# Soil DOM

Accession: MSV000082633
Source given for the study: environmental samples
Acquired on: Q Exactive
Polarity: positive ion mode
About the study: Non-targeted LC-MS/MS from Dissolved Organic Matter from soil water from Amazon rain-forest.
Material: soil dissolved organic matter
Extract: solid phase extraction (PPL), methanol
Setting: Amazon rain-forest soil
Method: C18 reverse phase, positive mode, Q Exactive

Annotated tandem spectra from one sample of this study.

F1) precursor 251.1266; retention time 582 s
1. 79.054 -> I=6 [C6H7+]
2. 81.070 -> I=29 [C6H9+]
3. 93.069 -> I=7 [C7H9+]
4. 95.085 -> I=23 [C7H11+]
5. 97.064 -> I=17 [C6H9O+]
6. 107.085 -> I=9 [C8H11+]
7. 109.101 -> I=11 [C8H13+]
8. 135.116 -> I=8 [C10H15+]
9. 149.059 -> I=14 [C9H9O2+]
10. 149.132 -> I=4 [C11H17+]
11. 159.116 -> I=15 [C12H15+]
12. 177.127 -> I=52 [C12H17O+]
13. 191.143 -> I=6
14. 195.064 -> I=38 [C10H11O4+]
15. 195.101 -> I=11 [C11H15O3+]
16. 205.122 -> I=21 [C13H17O2+]
17. 209.116 -> I=6 [C12H17O3+]
18. 251.127 -> I=100 [precursor]
The ion is C14H19O4+. Estimated probability 1.00.

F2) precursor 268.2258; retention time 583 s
1. 79.054 -> I=11 [C6H7+]
2. 81.070 -> I=87 [C6H9+]
3. 83.085 -> I=18 [C6H11+]
4. 93.070 -> I=17 [C7H9+]
5. 95.085 -> I=100 [C7H11+]
6. 97.101 -> I=13 [C7H13+]
7. 107.085 -> I=15 [C8H11+]
8. 109.101 -> I=78 [C8H13+]
9. 121.101 -> I=31 [C9H13+]
10. 123.116 -> I=42 [C9H15+]
11. 133.101 -> I=15 [C10H13+]
12. 135.116 -> I=24 [C10H15+]
13. 149.132 -> I=14 [C11H17+]
14. 205.194 -> I=13 [C15H25+]
15. 215.179 -> I=15 [C16H23+]
16. 233.189 -> I=11 [C16H25O+]
17. 251.199 -> I=41 [C16H27O2+]
18. 268.226 -> I=23 [precursor]
The ion is C16H30NO2+. Estimated probability 0.97.

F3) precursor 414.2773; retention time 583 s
1. 100.112 -> I=38 [C6H14N+]
2. 105.070 -> I=9 [C8H9+]
3. 209.132 -> I=5 [C16H17+]
4. 237.127 -> I=91 [C17H17O+]
5. 315.173 -> I=100 [C23H23O+]
6. 414.277 -> I=15 [precursor]
Likely formula C29H35NO ([M+H]+, ion C29H36NO+). Estimated probability 0.98.

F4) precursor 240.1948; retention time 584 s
1. 81.070 -> I=42 [C6H9+]
2. 83.085 -> I=37 [C6H11+]
3. 93.070 -> I=15 [C7H9+]
4. 95.085 -> I=97 [C7H11+]
5. 97.101 -> I=29 [C7H13+]
6. 107.085 -> I=11 [C8H11+]
7. 109.101 -> I=63 [C8H13+]
8. 111.080 -> I=11 [C7H11O+]
9. 119.085 -> I=20 [C9H11+]
10. 133.101 -> I=24
11. 147.116 -> I=14 [C11H15+]
12. 151.148 -> I=14 [C11H19+]
13. 175.147 -> I=93 [C13H19+]
14. 180.174 -> I=16 [C12H22N+]
15. 193.158 -> I=49 [C13H21O+]
16. 211.169 -> I=21 [C13H23O2+]
17. 222.184 -> I=32 [C14H24NO+]
18. 240.195 -> I=100 [precursor]
The ion is C14H26NO2+. Estimated probability 1.00.

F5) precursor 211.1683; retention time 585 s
1. 81.070 -> I=52 [C6H9+]
2. 83.085 -> I=37 [C6H11+]
3. 91.054 -> I=17 [C7H7+]
4. 93.070 -> I=24 [C7H9+]
5. 95.085 -> I=100 [C7H11+]
6. 97.064 -> I=18 [C6H9O+]
7. 97.101 -> I=32 [C7H13+]
8. 105.070 -> I=18 [C8H9+]
9. 107.085 -> I=15 [C8H11+]
10. 109.101 -> I=68 [C8H13+]
11. 119.085 -> I=35
12. 133.101 -> I=39 [C10H13+]
13. 147.116 -> I=20 [C11H15+]
14. 151.148 -> I=16 [C11H19+]
15. 155.106 -> I=21 [C9H15O2+]
16. 175.147 -> I=91 [C13H19+]
17. 193.158 -> I=37 [C13H21O+]
18. 211.168 -> I=32 [precursor]
The ion is C13H23O2+. Estimated probability 1.00.

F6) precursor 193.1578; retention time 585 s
1. 79.054 -> I=8 [C6H7+]
2. 81.070 -> I=12 [C6H9+]
3. 93.069 -> I=11 [C7H9+]
4. 95.085 -> I=28 [C7H11+]
5. 105.069 -> I=21 [C8H9+]
6. 107.085 -> I=10 [C8H11+]
7. 109.101 -> I=28 [C8H13+]
8. 113.061 -> I=6
9. 119.085 -> I=25 [C9H11+]
10. 133.101 -> I=22 [C10H13+]
11. 135.117 -> I=7 [C10H15+]
12. 147.116 -> I=12 [C11H15+]
13. 149.132 -> I=11 [C11H17+]
14. 151.075 -> I=7
15. 165.090 -> I=19
16. 175.148 -> I=70 [C13H19+]
17. 184.964 -> I=5
18. 193.157 -> I=100 [precursor]
The ion is C13H21O+. Estimated probability 1.00. Co-elutes with F4, which gives this ion as a fragment: possibly formed in the source.

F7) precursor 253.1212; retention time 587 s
1. 105.033 -> I=5 [C7H5O+]
2. 175.075 -> I=85 [C11H11O2+]
3. 207.080 -> I=9 [C15H11O+]
4. 220.088 -> I=4
5. 235.111 -> I=100 [C17H15O+]
6. 253.121 -> I=79 [precursor]
Likely formula C17H16O2 ([M+H]+, ion C17H17O2+). Estimated probability 0.99.

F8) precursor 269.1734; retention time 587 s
1. 95.085 -> I=6 [C7H11+]
2. 109.101 -> I=17 [C8H13+]
3. 125.096 -> I=4 [C8H13O+]
4. 135.080 -> I=11 [C9H11O+]
5. 137.096 -> I=7 [C9H13O+]
6. 139.075 -> I=11 [C8H11O2+]
7. 149.132 -> I=12 [C11H17+]
8. 151.147 -> I=10 [C11H19+]
9. 167.142 -> I=7 [C11H19O+]
10. 175.148 -> I=5 [C13H19+]
11. 191.143 -> I=6 [C13H19O+]
12. 193.158 -> I=8 [C13H21O+]
13. 195.137 -> I=100 [C12H19O2+]
14. 237.147 -> I=4 [C14H21O3+]
15. 269.174 -> I=13 [precursor]
The ion is C15H25O4+. Estimated probability 1.00.

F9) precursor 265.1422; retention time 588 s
1. 79.054 -> I=7 [C6H7+]
2. 107.049 -> I=58 [C7H7O+]
3. 145.101 -> I=3 [C11H13+]
4. 149.059 -> I=8 [C9H9O2+]
5. 159.044 -> I=11
6. 159.116 -> I=10 [C12H15+]
7. 177.054 -> I=74 [C10H9O3+]
8. 187.111 -> I=17 [C13H15O+]
9. 191.106 -> I=3 [C12H15O2+]
10. 205.121 -> I=40 [C13H17O2+]
11. 215.106 -> I=13 [C14H15O2+]
12. 233.117 -> I=33 [C14H17O3+]
13. 265.143 -> I=100 [precursor]
The ion is C15H21O4+. Estimated probability 1.00.

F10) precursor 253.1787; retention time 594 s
1. 97.028 -> I=8 [C5H5O2+]
2. 123.043 -> I=7 [C7H7O2+]
3. 141.054 -> I=47 [C7H9O3+]
4. 179.106 -> I=18 [C11H15O2+]
5. 197.116 -> I=100 [C11H17O3+]
6. 253.179 -> I=18 [precursor]
Likely formula C15H24O3 ([M+H]+, ion C15H25O3+). Estimated probability 0.94.
Ranked candidates for C15H24O3 [M+H]+: 0.09 5,7-ditert-butyl-8-oxabicyclo[3.2.1]octane-3,6-dione, CC(C)(C)C1C(=O)C2(C(C)(C)C)CC(=O)CC1O2; 0.04 CC(C)(C)CC(=O)C=CC=CC(=O)OC(C)(C)C (in silico); 0.87 other

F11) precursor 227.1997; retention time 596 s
1. 79.054 -> I=4 [C6H7+]
2. 81.070 -> I=21 [C6H9+]
3. 83.085 -> I=12 [C6H11+]
4. 85.065 -> I=3 [C5H9O+]
5. 90.976 -> I=13
6. 93.070 -> I=10 [C7H9+]
7. 95.085 -> I=42 [C7H11+]
8. 97.101 -> I=6 [C7H13+]
9. 107.085 -> I=10 [C8H11+]
10. 109.101 -> I=40 [C8H13+]
11. 113.096 -> I=3 [C7H13O+]
12. 121.101 -> I=12 [C9H13+]
13. 123.116 -> I=7 [C9H15+]
14. 135.116 -> I=20
15. 149.132 -> I=10 [C11H17+]
16. 151.147 -> I=2 [C11H19+]
17. 191.179 -> I=7 [C14H23+]
18. 227.200 -> I=100 [precursor]
The ion is C14H27O2+. Estimated probability 1.00.

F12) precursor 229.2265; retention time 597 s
1. 95.085 -> I=12 [C7H11+]
2. 105.033 -> I=11
3. 130.158 -> I=100 [C8H20N+]
4. 151.038 -> I=30
5. 156.138 -> I=9 [C9H18NO+]
6. 176.150 -> I=6
7. 229.227 -> I=26 [precursor]
Likely formula C13H28N2O ([M+H]+, ion C13H29N2O+). Estimated probability 0.96.
Ranked candidates for C13H28N2O [M+H]+: 0.22 1,1,3-tributylurea, CCCCNC(=O)N(CCCC)CCCC; 0.78 other

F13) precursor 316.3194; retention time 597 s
1. 85.101 -> I=2 [C6H13+]
2. 88.075 -> I=19
3. 106.086 -> I=25
4. 255.230 -> I=4
5. 298.308 -> I=1 [C19H40NO+]
6. 316.319 -> I=100 [precursor]
The ion is C19H42NO2+. Estimated probability 1.00.

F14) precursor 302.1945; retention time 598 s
1. 81.070 -> I=37 [C6H9+]
2. 85.065 -> I=44 [C5H9O+]
3. 95.049 -> I=12 [C6H7O+]
4. 95.085 -> I=48 [C7H11+]
5. 113.059 -> I=100 [C6H9O2+]
6. 131.070 -> I=94 [C6H11O3+]
7. 137.132 -> I=11 [C10H17+]
8. 151.075 -> I=8 [C9H11O2+]
9. 167.106 -> I=35 [C10H15O2+]
10. 169.085 -> I=24 [C9H13O3+]
11. 197.153 -> I=10 [C12H21O2+]
12. 211.132 -> I=26 [C12H19O3+]
13. 225.148 -> I=35 [C13H21O3+]
14. 253.142 -> I=60 [C14H21O4+]
15. 267.158 -> I=33 [C15H23O4+]
16. 267.194 -> I=14
17. 285.175 -> I=7
18. 285.204 -> I=12
Likely formula C15H24O5 ([M+NH4]+, ion C15H28NO5+). Estimated probability 0.98.

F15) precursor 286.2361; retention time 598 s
1. 81.070 -> I=6 [C6H9+]
2. 95.085 -> I=10 [C7H11+]
3. 109.101 -> I=7 [C8H13+]
4. 121.101 -> I=6 [C9H13+]
5. 135.116 -> I=8 [C10H15+]
6. 152.142 -> I=5 [C10H18N+]
7. 191.179 -> I=11 [C14H23+]
8. 208.205 -> I=15 [C14H26N+]
9. 209.189 -> I=6 [C14H25O+]
10. 254.210 -> I=100 [C15H28NO2+]
Likely formula C16H31NO3 ([M+H]+, ion C16H32NO3+). Estimated probability 0.99.

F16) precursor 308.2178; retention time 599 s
1. 81.070 -> I=3 [C6H9+]
2. 85.101 -> I=36 [C6H13+]
3. 89.060 -> I=31
4. 151.096 -> I=45
5. 199.110 -> I=5
6. 231.137 -> I=6
7. 291.252 -> I=17
8. 308.218 -> I=100 [precursor]
Likely formula C16H31NO3 ([M+Na]+, ion C16H31NNaO3+). This ion alone may not settle the call. Estimated probability 0.92.

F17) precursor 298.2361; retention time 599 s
1. 81.070 -> I=50 [C6H9+]
2. 83.085 -> I=17 [C6H11+]
3. 93.069 -> I=32 [C7H9+]
4. 95.085 -> I=46 [C7H11+]
5. 107.085 -> I=27 [C8H11+]
6. 109.101 -> I=27 [C8H13+]
7. 119.085 -> I=20 [C9H11+]
8. 121.101 -> I=56 [C9H13+]
9. 123.116 -> I=31 [C9H15+]
10. 133.101 -> I=35 [C10H13+]
11. 135.116 -> I=25 [C10H15+]
12. 137.132 -> I=20 [C10H17+]
13. 147.116 -> I=33 [C11H15+]
14. 203.179 -> I=78 [C15H23+]
15. 221.189 -> I=57 [C15H25O+]
16. 238.215 -> I=42 [C15H28NO+]
17. 249.184 -> I=100 [C16H25O2+]
18. 266.210 -> I=76 [C16H28NO2+]
The ion is C17H32NO3+. Estimated probability 0.97.

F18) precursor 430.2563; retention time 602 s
1. 95.085 -> I=11 [C7H11+]
2. 156.102 -> I=18 [C8H14NO2+]
3. 168.102 -> I=23 [C9H14NO2+]
4. 189.163 -> I=15 [C14H21+]
5. 197.131 -> I=24 [C15H17+]
6. 200.091 -> I=57 [C9H14NO4+]
7. 203.142 -> I=18 [C14H19O+]
8. 215.142 -> I=11 [C15H19O+]
9. 231.174 -> I=12 [C16H23O+]
10. 239.142 -> I=87 [C17H19O+]
11. 248.164 -> I=6 [C15H22NO2+]
12. 260.163 -> I=16 [C16H22NO2+]
13. 265.181 -> I=7
14. 308.237 -> I=18 [C22H30N+]
15. 352.226 -> I=100 [C23H30NO2+]
16. 370.236 -> I=63 [C23H32NO3+]
17. 388.247 -> I=42 [C23H34NO4+]
18. 430.260 -> I=22 [precursor]
The ion is C25H36NO5+. Estimated probability 1.00.

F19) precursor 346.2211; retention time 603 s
1. 83.085 -> I=14 [C6H11+]
2. 90.976 -> I=27
3. 99.080 -> I=23 [C6H11O+]
4. 107.085 -> I=20 [C8H11+]
5. 109.064 -> I=14 [C7H9O+]
6. 111.044 -> I=46 [C6H7O2+]
7. 115.039 -> I=29 [C5H7O3+]
8. 121.101 -> I=21 [C9H13+]
9. 125.095 -> I=10 [C8H13O+]
10. 129.054 -> I=39 [C6H9O3+]
11. 139.038 -> I=19 [C7H7O3+]
12. 149.096 -> I=21 [C10H13O+]
13. 153.090 -> I=13 [C9H13O2+]
14. 167.106 -> I=21 [C10H15O2+]
15. 171.064 -> I=64 [C8H11O4+]
16. 195.101 -> I=12
17. 209.116 -> I=23
18. 227.127 -> I=100 [C12H19O4+]
Likely formula C17H28O6 ([M+NH4]+, ion C17H32NO6+). Estimated probability 0.97.

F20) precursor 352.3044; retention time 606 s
1. 83.085 -> I=5 [C6H11+]
2. 85.101 -> I=57 [C6H13+]
3. 89.059 -> I=100
4. 107.070 -> I=7 [C4H11O3+]
5. 133.085 -> I=57
6. 151.096 -> I=10 [C6H15O4+]
7. 177.111 -> I=14
8. 195.122 -> I=94 [C8H19O5+]
9. 335.277 -> I=69 [C18H39O5+]
10. 352.300 -> I=8
Likely formula C18H38O5 ([M+NH4]+, ion C18H42NO5+). Estimated probability 0.99.
Ranked candidates for C18H38O5 [M+NH4]+: 0.37 2-[2-[2-(2-decoxyethoxy)ethoxy]ethoxy]ethanol, CCCCCCCCCCOCCOCCOCCOCCO; 0.05 2-[2-[2-[2-(8-methylnonoxy)ethoxy]ethoxy]ethoxy]ethanol, CC(C)CCCCCCCOCCOCCOCCOCCO; 0.58 other

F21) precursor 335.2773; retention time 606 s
1. 85.101 -> I=61 [C6H13+]
2. 89.059 -> I=100
3. 107.070 -> I=8 [C4H11O3+]
4. 133.085 -> I=47
5. 151.096 -> I=5 [C6H15O4+]
6. 177.111 -> I=10
7. 195.122 -> I=48 [C8H19O5+]
The ion is C18H39O5+. Estimated probability 1.00.

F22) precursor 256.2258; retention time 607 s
1. 81.070 -> I=71 [C6H9+]
2. 83.085 -> I=47 [C6H11+]
3. 93.069 -> I=16 [C7H9+]
4. 95.085 -> I=100 [C7H11+]
5. 97.101 -> I=69 [C7H13+]
6. 107.085 -> I=18 [C8H11+]
7. 109.101 -> I=52 [C8H13+]
8. 111.116 -> I=29 [C8H15+]
9. 119.085 -> I=15 [C9H11+]
10. 121.101 -> I=42 [C9H13+]
11. 123.116 -> I=30 [C9H15+]
12. 133.101 -> I=24 [C10H13+]
13. 137.132 -> I=16 [C10H17+]
14. 139.111 -> I=20 [C9H15O+]
15. 147.116 -> I=27
16. 203.179 -> I=63 [C15H23+]
17. 221.189 -> I=36 [C15H25O+]
18. 256.226 -> I=28 [precursor]
The ion is C15H30NO2+. Estimated probability 0.99.

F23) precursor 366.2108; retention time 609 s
1. 103.039 -> I=4 [C4H7O3+]
2. 113.059 -> I=5 [C6H9O2+]
3. 131.070 -> I=5 [C6H11O3+]
4. 133.049 -> I=12 [C5H9O4+]
5. 163.095 -> I=5 [C7H15O4+]
6. 175.059 -> I=100 [C7H11O5+]
7. 209.101 -> I=4 [C8H17O6+]
8. 306.191 -> I=4
9. 366.213 -> I=12 [precursor]
The ion is C16H32NO8+. Estimated probability 0.93.

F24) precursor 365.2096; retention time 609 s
1. 153.090 -> I=10 [C9H13O2+]
2. 157.101 -> I=9 [C12H13+]
3. 171.116 -> I=4 [C13H15+]
4. 199.111 -> I=14 [C14H15O+]
5. 213.127 -> I=9 [C15H17O+]
6. 235.148 -> I=7 [C18H19+]
7. 247.147 -> I=8 [C19H19+]
8. 261.162 -> I=20 [C20H21+]
9. 262.171 -> I=35 [C20H22+•]
10. 263.179 -> I=25 [C20H23+]
11. 279.172 -> I=18
12. 281.189 -> I=11 [C20H25O+]
13. 304.181 -> I=11 [C22H24O+•]
14. 305.188 -> I=56 [C22H25O+]
15. 322.192 -> I=13 [C22H26O2+•]
16. 323.198 -> I=23 [C22H27O2+]
17. 347.199 -> I=7 [C24H27O2+]
18. 365.210 -> I=100 [precursor]
The ion is C24H29O3+. Likely class: Steroids and steroid derivatives. Estimated probability 0.96.

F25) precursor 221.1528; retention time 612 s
1. 119.085 -> I=15 [C9H11+]
2. 137.059 -> I=28 [C8H9O2+]
3. 137.096 -> I=25 [C9H13O+]
4. 147.080 -> I=12 [C10H11O+]
5. 151.075 -> I=19 [C9H11O2+]
6. 156.969 -> I=11
7. 165.090 -> I=100 [C10H13O2+]
8. 203.142 -> I=4 [C14H19O+]
9. 206.124 -> I=6
10. 221.152 -> I=34 [precursor]
The ion is C14H21O2+. Estimated probability 1.00.

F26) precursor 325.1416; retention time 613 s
1. 167.085 -> I=32 [C13H11+]
2. 179.085 -> I=6 [C14H11+]
3. 195.080 -> I=32 [C14H11O+]
4. 209.116 -> I=13 [C12H17O3+]
5. 223.075 -> I=85 [C15H11O2+]
6. 233.059 -> I=20
7. 237.111 -> I=12 [C13H17O4+]
8. 251.069 -> I=100 [C16H11O3+]
9. 265.121 -> I=4 [C18H17O2+]
10. 279.101 -> I=16 [C18H15O3+]
The ion is C20H21O4+. Estimated probability 1.00.

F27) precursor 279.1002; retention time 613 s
1. 167.085 -> I=48 [C13H11+]
2. 178.077 -> I=5
3. 179.085 -> I=7 [C14H11+]
4. 195.080 -> I=51 [C14H11O+]
5. 205.062 -> I=5
6. 219.056 -> I=4
7. 223.075 -> I=100 [C15H11O2+]
8. 233.059 -> I=19 [C16H9O2+]
9. 251.069 -> I=71 [C16H11O3+]
The ion is C18H15O3+. Estimated probability 1.00.

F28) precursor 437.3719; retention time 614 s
1. 81.070 -> I=16 [C6H9+]
2. 95.085 -> I=13 [C7H11+]
3. 107.085 -> I=7 [C8H11+]
4. 109.101 -> I=8 [C8H13+]
5. 119.085 -> I=6 [C9H11+]
6. 121.101 -> I=6 [C9H13+]
7. 133.101 -> I=6 [C10H13+]
8. 135.116 -> I=7 [C10H15+]
9. 145.100 -> I=7 [C11H13+]
10. 210.184 -> I=100 [C13H24NO+]
11. 227.212 -> I=26 [C13H27N2O+]
12. 367.298 -> I=6
13. 384.323 -> I=9
14. 385.309 -> I=21
15. 402.334 -> I=18 [C26H44NO2+]
16. 403.319 -> I=10
17. 420.345 -> I=12 [C26H46NO3+]
18. 437.371 -> I=11 [precursor]
The ion is C26H49N2O3+. Estimated probability 0.93.

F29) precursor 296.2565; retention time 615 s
1. 81.070 -> I=10 [C6H9+]
2. 95.085 -> I=5 [C7H11+]
3. 121.101 -> I=7 [C9H13+]
4. 123.116 -> I=5 [C9H15+]
5. 130.158 -> I=100 [C8H20N+]
6. 141.127 -> I=10 [C9H17O+]
7. 156.138 -> I=13 [C9H18NO+]
8. 183.137 -> I=6 [C11H19O2+]
9. 255.242 -> I=85
10. 279.230 -> I=7 [C18H31O2+]
The ion is C18H34NO2+. Estimated probability 0.93.
